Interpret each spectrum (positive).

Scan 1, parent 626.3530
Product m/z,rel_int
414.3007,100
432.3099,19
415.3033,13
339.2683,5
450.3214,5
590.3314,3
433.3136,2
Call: Ion C32H52NO11+, likely [M+H]+ of C32H51NO11; structure open. Likely class: Steroids and steroid derivatives. Estimated probability 0.96.
Candidates for C32H51NO11 [M+H]+, with the chance of each: 17% CC(CCC(=O)NCC(=O)O)C1CCC2C3CCC4CC(OC5OC(C(=O)O)C(O)C(O)C5O)CCC4(C)C3CC(O)C12C (in silico); 15% Glycochenodeoxycholic acid 3-glucuronide, CC(CCC(=O)NCC(=O)O)C1CCC2C3C(O)CC4CC(OC5OC(C(=O)O)C(O)C(O)C5O)CCC4(C)C3CCC12C; 68% something else

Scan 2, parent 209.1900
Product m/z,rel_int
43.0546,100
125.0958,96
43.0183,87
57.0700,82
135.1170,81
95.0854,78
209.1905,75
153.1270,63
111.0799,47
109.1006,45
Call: Composition C14H25O+; not identified further. Estimated probability 1.00.

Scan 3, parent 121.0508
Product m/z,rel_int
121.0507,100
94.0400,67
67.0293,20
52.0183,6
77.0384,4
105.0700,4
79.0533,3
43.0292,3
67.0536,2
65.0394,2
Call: Neutral formula C5H4N4 ([M+H]+); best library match Purine, SMILES c1ncc2nc[nH]c2n1. Compound class: Organoheterocyclic compounds / Imidazopyrimidines. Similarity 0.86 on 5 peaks.

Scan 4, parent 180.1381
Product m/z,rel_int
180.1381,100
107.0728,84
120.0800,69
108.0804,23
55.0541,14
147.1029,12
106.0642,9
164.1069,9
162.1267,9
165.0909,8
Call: Composition C11H18NO+; not identified further. Estimated probability 0.99.

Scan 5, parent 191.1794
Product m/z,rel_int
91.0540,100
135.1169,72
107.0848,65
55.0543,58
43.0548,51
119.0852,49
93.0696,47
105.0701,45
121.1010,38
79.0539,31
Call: Composition C14H23+; not identified further. Possibly formed in the source. Estimated probability 1.00.

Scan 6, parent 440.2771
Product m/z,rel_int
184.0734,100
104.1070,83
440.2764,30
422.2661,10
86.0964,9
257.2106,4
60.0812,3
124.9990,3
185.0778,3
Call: LPC 12:0, C20H42NO7P, [M+H]+; lysophosphatidylcholine by its class-specific fragments.

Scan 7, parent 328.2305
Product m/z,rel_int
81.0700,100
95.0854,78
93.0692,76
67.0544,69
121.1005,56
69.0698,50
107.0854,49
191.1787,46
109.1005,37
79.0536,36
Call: Composition C18H34NO2S+; not identified further. Estimated probability 0.94.

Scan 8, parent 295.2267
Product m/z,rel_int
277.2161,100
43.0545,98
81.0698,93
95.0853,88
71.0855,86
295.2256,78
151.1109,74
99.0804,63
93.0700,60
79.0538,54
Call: Composition C18H31O3+; not identified further. Estimated probability 1.00.

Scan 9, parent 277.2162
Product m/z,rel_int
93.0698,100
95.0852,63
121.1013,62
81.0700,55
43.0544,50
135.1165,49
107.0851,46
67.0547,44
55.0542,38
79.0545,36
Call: Composition C18H29O2+; not identified further. Estimated probability 1.00.

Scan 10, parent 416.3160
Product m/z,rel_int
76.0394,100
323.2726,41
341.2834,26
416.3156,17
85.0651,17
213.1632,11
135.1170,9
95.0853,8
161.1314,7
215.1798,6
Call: Composition C26H42NO3+; not identified further. Likely class: Steroids and steroid derivatives. Estimated probability 1.00.

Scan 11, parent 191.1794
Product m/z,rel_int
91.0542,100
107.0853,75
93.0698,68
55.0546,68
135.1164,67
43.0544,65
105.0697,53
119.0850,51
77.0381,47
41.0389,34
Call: Composition C14H23+; not identified further. Possibly formed in the source. Estimated probability 1.00.

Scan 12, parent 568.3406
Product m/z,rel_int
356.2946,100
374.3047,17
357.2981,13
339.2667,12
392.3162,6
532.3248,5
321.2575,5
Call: Unassigned.

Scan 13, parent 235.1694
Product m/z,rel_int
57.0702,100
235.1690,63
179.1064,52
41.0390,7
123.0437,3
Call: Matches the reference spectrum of 3,5-Ditert-butyl-4-hydroxybenzaldehyde. Formula C15H22O2, ion [M+H]+, structure CC(C)(C)c1cc(C=O)cc(C(C)(C)C)c1O. Ambiguous: Petasol (C=C(C)C1CC2(C)C(=CC1=O)CCC(O)C2C) fits too. Compound class: Organic oxygen compounds > Organooxygen compounds. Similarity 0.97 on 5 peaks.

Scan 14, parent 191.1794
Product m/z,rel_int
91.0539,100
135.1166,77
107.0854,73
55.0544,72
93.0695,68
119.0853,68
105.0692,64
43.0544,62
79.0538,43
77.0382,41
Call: Composition C14H23+; not identified further. Possibly formed in the source. Estimated probability 1.00.

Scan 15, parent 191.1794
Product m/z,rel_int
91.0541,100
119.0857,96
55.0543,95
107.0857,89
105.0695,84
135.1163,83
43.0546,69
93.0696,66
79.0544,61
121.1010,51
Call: Composition C14H23+; not identified further. Possibly formed in the source. Estimated probability 1.00.

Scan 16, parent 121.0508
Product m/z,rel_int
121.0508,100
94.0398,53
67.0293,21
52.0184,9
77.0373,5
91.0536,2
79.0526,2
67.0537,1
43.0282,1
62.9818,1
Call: Neutral formula C5H4N4 ([M+H]+); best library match Purine, SMILES c1ncc2nc[nH]c2n1. Class: Organoheterocyclic compounds / Imidazopyrimidines. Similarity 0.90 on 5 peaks.

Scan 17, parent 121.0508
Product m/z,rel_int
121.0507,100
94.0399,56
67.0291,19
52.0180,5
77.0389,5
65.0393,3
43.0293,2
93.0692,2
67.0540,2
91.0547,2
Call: [M+H]+, C5H4N4, c1nc2cncnc2[nH]1, Purine [level 2]. Belongs to Organoheterocyclic compounds / Imidazopyrimidines. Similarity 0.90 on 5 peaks.

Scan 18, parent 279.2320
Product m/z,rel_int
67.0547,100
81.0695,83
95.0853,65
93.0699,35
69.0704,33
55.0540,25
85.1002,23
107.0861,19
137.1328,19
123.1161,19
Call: Composition C18H31O2+; not identified further. Likely class: Fatty Acyls. Estimated probability 1.00.

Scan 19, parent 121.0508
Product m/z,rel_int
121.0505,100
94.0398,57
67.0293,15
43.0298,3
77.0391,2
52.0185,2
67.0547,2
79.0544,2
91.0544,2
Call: [M+H]+ of Purine (C5H4N4); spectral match. c1ncc2nc[nH]c2n1. Compound class: Organoheterocyclic compounds > Imidazopyrimidines. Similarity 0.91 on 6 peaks.

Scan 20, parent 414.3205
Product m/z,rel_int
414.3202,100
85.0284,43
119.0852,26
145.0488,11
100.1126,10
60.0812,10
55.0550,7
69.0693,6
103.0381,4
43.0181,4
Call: [M+H]+ of CAR 16:1;O, C23H43NO5 (rule-based lipid annotation).

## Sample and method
Organism: Homo sapiens
Mass spectrometer: 6545 Q-TOF LC/MS
Study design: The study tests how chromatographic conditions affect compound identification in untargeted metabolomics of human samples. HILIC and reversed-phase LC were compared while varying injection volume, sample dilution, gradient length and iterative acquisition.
Sample metadata: dose: 20 uL injection
Dataset: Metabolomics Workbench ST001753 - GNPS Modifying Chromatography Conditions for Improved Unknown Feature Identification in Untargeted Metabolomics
Keywords: GNPS
